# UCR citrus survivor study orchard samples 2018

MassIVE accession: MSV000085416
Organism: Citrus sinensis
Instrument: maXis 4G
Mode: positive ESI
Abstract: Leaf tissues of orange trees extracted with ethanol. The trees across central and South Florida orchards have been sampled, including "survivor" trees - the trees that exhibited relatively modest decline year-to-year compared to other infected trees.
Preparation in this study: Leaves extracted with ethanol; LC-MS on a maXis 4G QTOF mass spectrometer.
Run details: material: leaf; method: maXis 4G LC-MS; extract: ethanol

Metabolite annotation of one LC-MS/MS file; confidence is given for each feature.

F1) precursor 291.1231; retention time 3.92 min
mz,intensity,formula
130.0645,6,
175.0381,28,C10H7O3+
187.0385,8,C11H7O3+
191.0338,10,C10H7O4+
203.0710,100,C12H11O3+ (C4H8O2 lost)
204.0728,11,
215.0703,5,C13H11O3+ (C3H8O2 lost)
219.0661,3,
245.0779,10,
251.0712,14,
269.0806,3,
291.1239,33,C16H19O5+ precursor
Identity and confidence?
C16H19O5+; most likely C16H18O5 as [M+H]+. No structure assigned.
Candidates for C16H18O5 [M+H]+, with the chance of each: CCOC1c2c(ccc3ccc(=O)oc23)OC(C)(C)C1O: 46% | none of these: 54%

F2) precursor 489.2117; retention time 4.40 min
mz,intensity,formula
133.0641,26,C9H9O+
161.0594,85,C10H9O2+
175.0744,23,C11H11O2+
213.0898,22,C14H13O2+
259.0941,28,
351.1568,19,C22H23O4+
369.1705,77,C22H25O5+
370.1724,27,
395.1517,19,
409.2019,58,C25H29O5+ (CH4O4 lost)
427.2114,71,C25H31O6+ (CH2O3 lost)
428.2169,23,
443.2069,36,C25H31O7+ (CH2O2 lost)
445.2232,100,C25H33O7+ (CO2 lost)
446.2272,27,
453.1930,18,
471.1984,19,C26H31O8+ (H2O lost)
489.2121,91,C26H33O9+ precursor
Annotation?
C26H33O9+; most likely C26H32O9 as [M+H]+. No structure assigned.

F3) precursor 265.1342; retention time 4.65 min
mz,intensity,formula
86.0237,6,
87.0796,3,
105.0342,14,C7H5O+
115.0533,3,
115.1119,3,
117.0699,2,
121.0329,3,
128.0602,2,
131.0496,7,C9H7O+
143.0715,3,
144.0806,100,C10H10N+
145.0851,8,
180.0673,24,C12H8N2+•
248.1058,5,C17H14NO+ (NH3 lost)
265.1361,20,C17H17N2O+ precursor
What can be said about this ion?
Ion formula C17H17N2O+; adduct and structure open.

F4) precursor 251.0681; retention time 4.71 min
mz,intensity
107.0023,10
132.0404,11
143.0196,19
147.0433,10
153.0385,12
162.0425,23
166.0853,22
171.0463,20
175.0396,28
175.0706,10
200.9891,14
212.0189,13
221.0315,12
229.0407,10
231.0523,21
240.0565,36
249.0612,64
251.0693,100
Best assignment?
No annotation.

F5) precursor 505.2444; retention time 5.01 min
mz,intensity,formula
161.0608,28,
245.0800,27,C14H13O4+
245.1159,21,C15H17O3+
259.0970,15,C15H15O4+
281.0784,21,
323.2035,15,
339.1946,16,C22H27O3+
341.2125,39,
367.1942,16,C16H31O9+
369.2072,53,C23H29O4+
385.2024,49,C23H29O5+
411.2193,15,
425.2342,15,
437.1946,12,C26H29O6+ (CH8O3 lost)
443.2439,27,C26H35O6+ (CH2O3 lost)
455.2042,14,C26H31O7+ (CH6O2 lost)
487.2336,32,C27H35O8+ (H2O lost)
505.2446,100,C27H37O9+ precursor
What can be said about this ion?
C27H37O9+; most likely C27H36O9 as [M+H]+. No structure assigned.
